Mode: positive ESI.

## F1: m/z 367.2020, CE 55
55.0551 6 C4H7+
57.0707 6 C4H9+
69.0706 13 C5H9+
81.0704 6 C6H9+
86.0970 13 C5H12N+
112.0758 6 C6H10NO+
129.1024 11 C6H13N2O+
156.0811 25 C11H10N+
157.0842 15
165.0702 9 C13H9+
166.0732 6
178.0779 54 C14H10+•
179.0859 100 C14H11+
180.0890 22
-> C22H27N2O3+; most likely C22H26N2O3 as [M+H]+. No structure assigned. Confidence 0.94. Elutes at 9.4 min.
Candidates for C22H26N2O3 [M+H]+, with the chance of each: CC(=O)NCCCCCNC(=O)OCC1c2ccccc2-c2ccccc21 (in silico): 0.22 | something else: 0.78

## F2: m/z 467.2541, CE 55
70.0658 5 C4H8N+
71.0863 3
84.0814 29 C5H10N+
114.0553 7 C5H8NO2+
127.0868 7 C6H11N2O+
129.1025 5 C6H13N2O+
130.0865 6 C6H12NO2+
178.0778 43 C14H10+•
179.0857 100 C14H11+
180.0890 7
-> The ion is C27H35N2O5+. Confidence 0.99. Elutes at 9.4 min.

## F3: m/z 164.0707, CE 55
91.0548 10 C7H7+ (loss of C2H3NO2)
93.0704 16
95.0497 4
103.0547 11
119.0495 12 C8H7O+ (loss of CH3NO)
121.0651 100 C8H9O+ (loss of HNCO)
122.0684 3
135.0442 5 C8H7O2+ (loss of CH3N)
146.0602 18 C9H8NO+ (loss of H2O)
147.0443 4 C9H7O2+ (loss of NH3)
164.0707 53 C9H10NO2+ (precursor)
-> Level 3: related to the [M+H]+ ion of noroxyhydrastinine, O=C1NCCc2cc3c(cc21)OCO3, with -CO (-27.9949 Da). That gives C9H9NO2 ([M+H]+). The scaffold is a hypothesis. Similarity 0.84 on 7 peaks. Elutes at 9.5 min.

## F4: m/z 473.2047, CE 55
50.0476 3
63.9403 3
77.8907 3
110.1282 3
119.0859 5 C9H11+
133.1013 4
138.0526 20 C5H9NNaO2+
145.1013 4
154.0840 6 C6H13NNaO2+
178.0778 45 C14H10+•
179.0859 100 C14H11+
180.0890 14
263.0686 6 C15H12NaO3+
304.8768 13
-> C26H30N2NaO5+; most likely C26H30N2O5 as [M+Na]+. No structure assigned. Confidence 0.98. Elutes at 9.5 min.
Candidates for C26H30N2O5 [M+Na]+, with the chance of each: CCC(C)C(NC(=O)OCC1c2ccccc2-c2ccccc21)C(=O)N1CCCC1C(=O)O: 0.06 | CC(C)CC(NC(=O)C1CCCN1C(=O)OCC1c2ccccc2-c2ccccc21)C(=O)O: 0.06 | CC(C)CC(NC(=O)OCC1c2ccccc2-c2ccccc21)C(=O)N1CCCC1C(=O)O: 0.05 | CC(C)(C)N(CC(=O)O)C(=O)C1(NC(=O)OCC2c3ccccc3-c3ccccc32)CCC1: 0.04 | something else: 0.79

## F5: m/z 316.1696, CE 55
91.0548 6 C7H7+
93.0705 8 C7H9+
103.0548 6 C8H7+
121.0651 43 C8H9O+
133.0650 13 C9H9O+
134.0730 6
165.0701 30 C13H9+
178.0779 30 C14H10+•
179.0857 100 C14H11+
180.0890 6
191.0858 8 C15H11+
203.0856 4
205.1014 8 C16H13+
270.1039 3
-> Tentative composition C22H22NO+. Confidence 0.75. Elutes at 9.5 min.

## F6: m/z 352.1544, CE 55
55.0551 6 C4H7+
57.0707 12 C4H9+
67.0550 17 C5H7+
69.0706 8 C5H9+
77.0424 10
81.0706 20 C6H9+
83.0862 6 C6H11+
84.0814 13 C5H10N+
93.0373 9
93.0706 7 C7H9+
95.0861 16 C7H11+
178.0779 62 C14H10+•
179.0860 100 C14H11+
180.0891 13
-> The ion is C21H22NO4+. Confidence 1.00. Elutes at 9.6 min.

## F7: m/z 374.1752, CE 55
56.0503 4
57.0707 2
74.0607 4
88.0763 23 C4H10NO+
91.0548 26 C7H7+
105.0703 2
117.0703 15 C9H9+
118.0865 4
135.0919 4
178.0779 50 C14H10+•
179.0858 100 C14H11+
180.0890 8
326.3421 12
-> The ion is C24H24NO3+. Confidence 0.93. Elutes at 9.7 min.
Candidates for C24H23NO3 [M+H]+, with the chance of each: O=C(NC(CO)Cc1ccccc1)OCC1c2ccccc2-c2ccccc21: 0.10 | something else: 0.90

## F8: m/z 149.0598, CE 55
65.0394 26 C5H5+ (loss of C4H4O2)
79.0549 46 C6H7+ (loss of C3H2O2)
91.0549 18 C7H7+ (loss of C2H2O2)
93.0340 8 C6H5O+ (loss of C3H4O)
93.0705 40 C7H9+ (loss of C2O2)
95.0498 16 C6H7O+ (loss of C3H2O)
103.0548 100 C8H7+ (loss of CH2O2)
104.0581 5
105.9634 3
107.0496 14 C7H7O+ (loss of C2H2O)
111.0445 10 C6H7O2+ (loss of C3H2)
121.0288 34 C7H5O2+ (loss of C2H4)
121.0399 13
121.0653 11 C8H9O+ (loss of CO)
-> The ion is C9H9O2+. Confidence 1.00. Elutes at 9.7 min.

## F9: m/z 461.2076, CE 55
82.0658 3
84.0814 13 C5H10N+
119.0859 2
134.0966 25 C9H12N+
148.1122 19 C10H14N+
166.1230 2
175.1232 7 C11H15N2+
178.0779 54 C14H10+•
179.0858 100 C14H11+
180.0890 9
-> The ion is C27H29N2O5+. Class: Fluorenes. Confidence 0.95. Elutes at 9.7 min.

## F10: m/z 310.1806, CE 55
86.0970 19 C5H12N+
144.0809 2
178.0779 52 C14H10+•
179.0857 100 C14H11+
180.0893 6
196.0758 3
304.8684 4
-> The ion is C20H24NO2+. Confidence 1.00. Elutes at 9.8 min.

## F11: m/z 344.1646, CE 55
103.0547 3
120.0811 34 C8H10N+
178.0779 50 C14H10+•
179.0857 100 C14H11+
180.0891 5
-> The ion is C23H22NO2+. Confidence 0.95. Elutes at 9.8 min.

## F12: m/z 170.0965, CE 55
65.0394 3 C5H5+
72.0451 4
92.0500 44 C6H6N+ (loss of C6H6)
93.0579 74 C6H7N+•
94.0614 2
115.0545 5 C9H7+ (loss of C3H5N)
121.0844 2
128.0497 5 C9H6N+ (loss of C3H6)
142.0655 4 C10H8N+ (loss of C2H4)
146.0602 4
152.0624 3
153.0701 6 C12H9+ (loss of NH3)
168.0808 1
170.0965 100 C12H12N+ (precursor)
-> The ion is C12H12N+. Confidence 1.00. Elutes at 9.8 min.

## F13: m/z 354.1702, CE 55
57.0707 4 C4H9+
74.0243 4 C2H4NO2+
86.0971 10 C5H12N+
91.0582 6
96.8810 4
178.0779 59 C14H10+•
179.0859 100 C14H11+
180.0891 10
196.0373 4
241.2266 4
245.0603 4
-> The ion is C21H24NO4+. Confidence 1.00. Elutes at 9.9 min.

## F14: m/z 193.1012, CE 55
105.0703 3
107.0496 6
107.9602 3
135.0443 16
146.0602 16
147.0636 3
151.0631 3
165.0701 10 C13H9+ (loss of C2H4)
169.0650 2
177.0698 3
178.0779 100 C14H10+•
179.0809 7
193.1013 13 C15H13+ (precursor)
-> The ion is C15H13+. Confidence 0.96. Elutes at 9.9 min.
Candidates for C15H14O [M+H-H2O]+, with the chance of each: 10-methyl-9,10-dihydroanthracen-9-ol, CC1c2ccccc2C(O)c2ccccc21: 0.09 | p-Methoxystilbene, COc1ccc(C=Cc2ccccc2)cc1: 0.07 | something else: 0.84

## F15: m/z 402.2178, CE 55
139.0867 3
163.1231 22 C10H15N2+
178.0779 45 C14H10+•
179.0857 100 C14H11+
180.0891 7
-> Tentative composition C25H28N3O2+. Confidence 0.66. Elutes at 9.9 min.

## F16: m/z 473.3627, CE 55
81.0706 39 C6H9+
93.0705 36 C7H9+
95.0860 55 C7H11+
105.0704 48 C8H9+
107.0860 52 C8H11+
109.1015 41 C8H13+
119.0858 61 C9H11+
121.1014 61 C9H13+
133.1012 48 C10H13+
145.1013 47 C11H13+
159.1170 49 C12H15+
178.0777 47 C14H10+•
179.0859 100 C14H11+
304.8708 43
-> C30H49O4+; most likely C30H48O4 as [M+H]+. No structure assigned. Confidence 0.84. Elutes at 10.0 min.

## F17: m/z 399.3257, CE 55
67.0550 36 C5H7+
69.0706 34 C5H9+
81.0706 71 C6H9+
93.0704 60 C7H9+
95.0861 100 C7H11+
105.0705 51 C8H9+
107.0860 74 C8H11+
109.1016 42 C8H13+
119.0859 50 C9H11+
121.1015 50 C9H13+
133.1013 40 C10H13+
161.1326 36 C12H17+
178.0780 40
179.0860 57 C14H11+
-> The ion is C27H43O2+. Confidence 0.98. Elutes at 10.2 min.

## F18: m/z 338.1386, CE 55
56.9656 33
69.0706 9 C5H9+
70.0659 30 C4H8N+
81.0705 12 C6H9+
93.0704 9 C7H9+
95.0858 12 C7H11+
107.0860 12 C8H11+
109.1015 9 C8H13+
114.0552 10 C5H8NO2+
133.1013 8 C10H13+
178.0779 59 C14H10+•
179.0858 100 C14H11+
180.0888 10
206.2480 8
-> The ion is C20H20NO4+. Confidence 1.00. Elutes at 10.2 min.

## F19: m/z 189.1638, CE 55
81.0705 34 C6H9+
91.0548 42 C7H7+ (loss of C7H14)
93.0704 24 C7H9+ (loss of C7H12)
95.0861 56 C7H11+ (loss of C7H10)
105.0703 80 C8H9+ (loss of C6H12)
118.0655 85
119.0859 100 C9H11+ (loss of C5H10)
133.1015 89 C10H13+ (loss of C4H8)
144.0812 26
146.0601 52
147.1168 56 C11H15+ (loss of C3H6)
178.0778 23
179.0865 25
189.1640 53 C14H21+ (precursor)
-> The ion is C14H21+. Confidence 1.00. Elutes at 10.2 min.

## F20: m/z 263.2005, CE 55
69.0706 42 C5H9+
81.0705 47 C6H9+
93.0704 39 C7H9+
95.0861 75 C7H11+
105.0703 72 C8H9+
107.0859 52 C8H11+
119.0859 45 C9H11+
131.0858 32 C10H11+
133.1013 52 C10H13+
147.1170 52 C11H15+
161.1326 57 C12H17+
173.1326 100 C13H17+ (loss of C4H10O2)
202.9503 42
227.1794 35 C17H23+ (loss of 2 H2O)
-> The ion is C17H27O2+. Confidence 1.00. Elutes at 10.2 min.

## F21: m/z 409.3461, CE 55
81.0705 97 C6H9+
93.0704 74 C7H9+
95.0860 84 C7H11+
105.0703 49 C8H9+
107.0859 100 C8H11+
109.1016 63 C8H13+
119.0858 75 C9H11+
121.1014 92 C9H13+
123.1171 45 C9H15+
133.1013 67 C10H13+
135.1170 40 C10H15+
147.1170 44 C11H15+
159.1171 45 C12H15+
179.0859 62 C14H11+
-> The ion is C29H45O+. Confidence 1.00. Elutes at 10.2 min.

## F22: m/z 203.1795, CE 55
67.0550 29 C5H7+
91.0548 36 C7H7+
93.0704 36 C7H9+
95.0861 100 C7H11+
105.0703 82 C8H9+ (loss of C7H14)
107.0860 40 C8H11+ (loss of C7H12)
109.1016 48 C8H13+ (loss of C7H10)
119.0858 96 C9H11+ (loss of C6H12)
133.1014 82 C10H13+ (loss of C5H10)
145.1015 33 C11H13+ (loss of C4H10)
147.1169 65 C11H15+ (loss of C4H8)
161.1328 32 C12H17+ (loss of C3H6)
178.0780 32
179.0856 31
-> The ion is C15H23+. Confidence 1.00. Elutes at 10.2 min.

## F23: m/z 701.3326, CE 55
84.0814 22 C5H10N+
111.0920 3
112.0760 3
127.0868 6 C6H11N2O+
139.0867 11 C7H11N2O+
178.0778 47 C9H9FN3+
179.0857 100
180.0889 6
182.0925 6
223.1443 4
238.1550 3
266.1493 4
304.8690 4
-> Best formula C32H42F2N10O6 as [M+H]+; not identified further. Elutes at 10.2 min.

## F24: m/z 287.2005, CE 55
57.0707 34 C4H9+
69.0707 37 C5H9+
81.0705 27 C6H9+
119.0855 44 C9H11+
131.0857 34 C10H11+
142.0779 29 C11H10+•
143.0860 38 C11H11+
145.1012 33 C11H13+
156.0935 67 C12H12+•
157.1014 100 C12H13+
159.1170 47 C12H15+
171.1171 88 C13H15+
173.1330 35 C13H17+
185.1326 39 C14H17+
-> The ion is C19H27O2+. Confidence 1.00. Elutes at 10.2 min.

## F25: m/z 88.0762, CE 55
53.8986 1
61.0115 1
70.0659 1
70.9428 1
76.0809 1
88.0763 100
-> No confident match or formula. Elutes at 10.2 min.

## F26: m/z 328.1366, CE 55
74.0244 5 C2H4NO2+
89.0425 8 C4H9S+
93.0705 2
95.0860 2
102.0555 13 C4H8NO2+
105.0703 2
107.0858 2
109.1015 2
113.9642 3
178.0779 50 C14H10+•
179.0858 100 C14H11+
180.0890 6
-> C19H22NO2S+; most likely C19H21NO2S as [M+H]+. No structure assigned. Confidence 0.99. Elutes at 10.3 min.
Candidates for C19H21NO2S [M+H]+, with the chance of each: 9H-fluoren-9-ylmethyl N-(3-methylsulfanylpropyl)carbamate, CSCCCNC(=O)OCC1c2ccccc2-c2ccccc21 (in silico): 0.21 | something else: 0.79

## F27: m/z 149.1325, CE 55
65.0394 100 C5H5+ (loss of C6H12)
79.0550 17 C6H7+ (loss of C5H10)
81.0705 12 C6H9+ (loss of C5H8)
91.0548 17 C7H7+ (loss of C4H10)
93.0340 28
93.0704 45 C7H9+ (loss of C4H8)
103.0547 6
105.9634 7
107.0861 28 C8H11+ (loss of C3H6)
111.0444 30
121.0288 95
121.0399 38
121.1014 12 C9H13+ (loss of C2H4)
149.1326 20 C11H17+ (precursor)
-> The ion is C11H17+. Confidence 1.00. Elutes at 10.3 min.

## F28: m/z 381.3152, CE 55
81.0706 56 C6H9+
93.0705 67 C7H9+
95.0861 87 C7H11+
105.0704 70 C8H9+
107.0860 91 C8H11+
119.0859 68 C9H11+
121.1015 47 C9H13+
133.1014 56 C10H13+
145.1013 43 C11H13+
147.1169 46 C11H15+
149.1326 100 C11H17+
159.1171 45 C12H15+
161.1326 40 C12H17+
179.0860 46 C14H11+
-> Tentative composition C27H41O+. Confidence 0.76. Elutes at 10.3 min.

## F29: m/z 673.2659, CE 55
70.0659 3
114.0666 6 C4H8N3O+
178.0779 62 C9H9FN3+
179.0858 100
180.0890 8
203.2057 3
-> C38H32F3N8O+ fits the precursor and fragments; [M+H]+ of C38H31F3N8O. Structure not assigned. Elutes at 10.4 min.

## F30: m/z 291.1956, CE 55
81.0706 6 C6H9+
95.0861 6 C7H11+
119.0860 6 C9H11+
149.0485 7
165.0700 48
165.0908 12 C10H13O2+
178.0779 9
193.1227 8 C12H17O2+ (loss of C6H10O)
203.1067 6 C13H15O2+ (loss of C5H12O)
203.2303 7
203.2419 9
233.1539 38 C15H21O2+ (loss of C3H6O)
249.1850 100 C16H25O2+ (loss of C2H2O)
250.1886 6
-> The ion is C18H27O3+. Confidence 0.97. Elutes at 10.4 min.

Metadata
Source: Bacteroides thetaiotaomicron
Instrument: Thermo Q-Exactive HF
Study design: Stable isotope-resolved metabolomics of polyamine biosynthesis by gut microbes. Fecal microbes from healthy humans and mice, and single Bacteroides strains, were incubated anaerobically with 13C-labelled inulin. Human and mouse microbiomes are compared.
Treatment: 13C-labelled inulin tracer
Strain: ATCC 29148
Time: 24 h
Material: microbial cells
Method: Fmoc-derivatization-LC-HRMS
Data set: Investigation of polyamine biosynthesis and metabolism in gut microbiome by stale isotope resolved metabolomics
